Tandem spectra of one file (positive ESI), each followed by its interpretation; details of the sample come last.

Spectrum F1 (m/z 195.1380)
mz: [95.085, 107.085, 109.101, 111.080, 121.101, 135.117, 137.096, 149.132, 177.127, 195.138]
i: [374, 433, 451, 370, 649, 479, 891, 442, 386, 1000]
assignment: ["C7H11+", "C8H11+", "C8H13+", "C7H11O+", null, "C10H15+", "C9H13O+", "C11H17+", "C12H17O+", "C12H19O2+ precursor"]
-> The ion is C12H19O2+. Elutes at 8.7 min.

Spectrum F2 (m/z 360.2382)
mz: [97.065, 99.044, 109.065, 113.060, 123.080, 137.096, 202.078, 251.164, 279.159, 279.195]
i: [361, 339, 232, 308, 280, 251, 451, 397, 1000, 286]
assignment: ["C6H9O+", "C5H7O2+", "C7H9O+", "C6H9O2+", null, "C9H13O+", null, "C15H23O3+", "C16H23O4+", "C17H27O3+"]
-> Ion C18H34NO6+, likely [M+NH4]+ of C18H30O6; structure open. Elutes at 8.8 min.

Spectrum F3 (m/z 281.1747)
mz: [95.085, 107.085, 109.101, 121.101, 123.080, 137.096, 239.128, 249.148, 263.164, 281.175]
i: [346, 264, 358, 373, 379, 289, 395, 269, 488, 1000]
assignment: ["C7H11+", "C8H11+", "C8H13+", null, null, "C9H13O+", "C13H19O4+", "C15H21O3+", "C16H23O3+", "C16H25O4+ precursor"]
-> The ion is C16H25O4+. Elutes at 8.8 min.

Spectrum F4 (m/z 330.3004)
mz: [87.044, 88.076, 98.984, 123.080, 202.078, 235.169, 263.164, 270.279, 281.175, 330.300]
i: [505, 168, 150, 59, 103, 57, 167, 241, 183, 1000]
assignment: ["C4H7O2+", "C4H10NO+", null, null, null, null, null, "C17H36NO+", null, "C19H40NO3+ precursor"]
-> The ion is C19H40NO3+. Elutes at 8.8 min.

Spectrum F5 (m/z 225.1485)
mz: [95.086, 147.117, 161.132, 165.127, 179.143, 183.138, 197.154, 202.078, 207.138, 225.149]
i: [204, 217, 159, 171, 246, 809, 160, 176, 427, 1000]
assignment: ["C7H11+", "C11H15+", "C12H17+", "C11H17O+", "C12H19O+", "C11H19O2+", "C12H21O2+", null, "C13H19O2+", "C13H21O3+ precursor"]
-> The ion is C13H21O3+. Elutes at 8.8 min.

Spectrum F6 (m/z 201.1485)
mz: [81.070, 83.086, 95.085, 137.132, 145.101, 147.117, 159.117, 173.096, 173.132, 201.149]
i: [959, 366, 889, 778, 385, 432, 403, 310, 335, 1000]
assignment: ["C6H9+", "C6H11+", "C7H11+", "C10H17+", null, "C11H15+", null, null, null, "C11H21O3+ precursor"]
-> The ion is C11H21O3+. Elutes at 8.8 min.

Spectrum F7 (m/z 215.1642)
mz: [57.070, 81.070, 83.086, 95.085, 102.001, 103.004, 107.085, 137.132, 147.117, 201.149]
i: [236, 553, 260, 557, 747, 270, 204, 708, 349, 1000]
assignment: ["C4H9+", "C6H9+", "C6H11+", "C7H11+", null, null, "C8H11+", "C10H17+", "C11H15+", "C11H21O3+"]
-> Ion C12H23O3+, likely [M+H]+ of C12H22O3; structure open. Elutes at 8.8 min.

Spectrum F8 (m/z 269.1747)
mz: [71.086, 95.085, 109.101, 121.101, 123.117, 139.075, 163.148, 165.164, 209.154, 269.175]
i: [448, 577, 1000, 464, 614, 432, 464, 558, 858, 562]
assignment: ["C5H11+", "C7H11+", "C8H13+", null, "C9H15+", "C8H11O2+", "C12H19+", "C12H21+", "C13H21O2+", "C15H25O4+ precursor"]
-> The ion is C15H25O4+. Elutes at 8.8 min.

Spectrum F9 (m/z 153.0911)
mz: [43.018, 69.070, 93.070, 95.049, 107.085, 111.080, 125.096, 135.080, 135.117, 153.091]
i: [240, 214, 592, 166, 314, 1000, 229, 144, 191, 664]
assignment: ["C2H3O+", "C5H9+", "C7H9+", "C6H7O+", "C8H11+", "C7H11O+", "C8H13O+", "C9H11O+", null, "C9H13O2+ precursor"]
-> The ion is C9H13O2+. Elutes at 8.8 min.

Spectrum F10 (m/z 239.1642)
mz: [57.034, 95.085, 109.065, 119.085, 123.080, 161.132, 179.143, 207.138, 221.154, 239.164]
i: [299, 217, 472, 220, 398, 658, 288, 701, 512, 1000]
assignment: ["C3H5O+", "C7H11+", "C7H9O+", "C9H11+", null, "C12H17+", "C12H19O+", "C13H19O2+", "C14H21O2+", "C14H23O3+ precursor"]
-> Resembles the [M+H]+ spectrum of Methyl jasmonate (CCC=CCC1C(=O)CCC1CC(=O)OC, m/z 225.1485); the precursor differs by +CH2. Ion C14H23O3+, neutral C14H22O3. The scaffold is a hypothesis. Elutes at 8.8 min.

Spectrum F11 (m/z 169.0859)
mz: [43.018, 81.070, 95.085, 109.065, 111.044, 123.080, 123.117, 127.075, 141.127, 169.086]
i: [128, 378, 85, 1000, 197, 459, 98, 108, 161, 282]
assignment: ["C2H3O+", "C6H9+", "C7H11+", "C7H9O+", "C6H7O2+", null, null, "C7H11O2+", null, "C9H13O3+ precursor"]
-> The ion is C9H13O3+. Elutes at 8.8 min.

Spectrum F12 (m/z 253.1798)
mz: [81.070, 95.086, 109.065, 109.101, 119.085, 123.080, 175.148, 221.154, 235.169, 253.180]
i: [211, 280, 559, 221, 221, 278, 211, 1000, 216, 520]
assignment: ["C6H9+", "C7H11+", "C7H9O+", "C8H13+", "C9H11+", null, "C13H19+", "C14H21O2+", "C15H23O2+", "C15H25O3+ precursor"]
-> The ion is C15H25O3+. Elutes at 8.8 min.

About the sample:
Source given for the study: environmental samples
Sample: extract: PPL solid-phase extraction; material: marine dissolved organic matter, PPL extract; method: laboratory 19
Dataset: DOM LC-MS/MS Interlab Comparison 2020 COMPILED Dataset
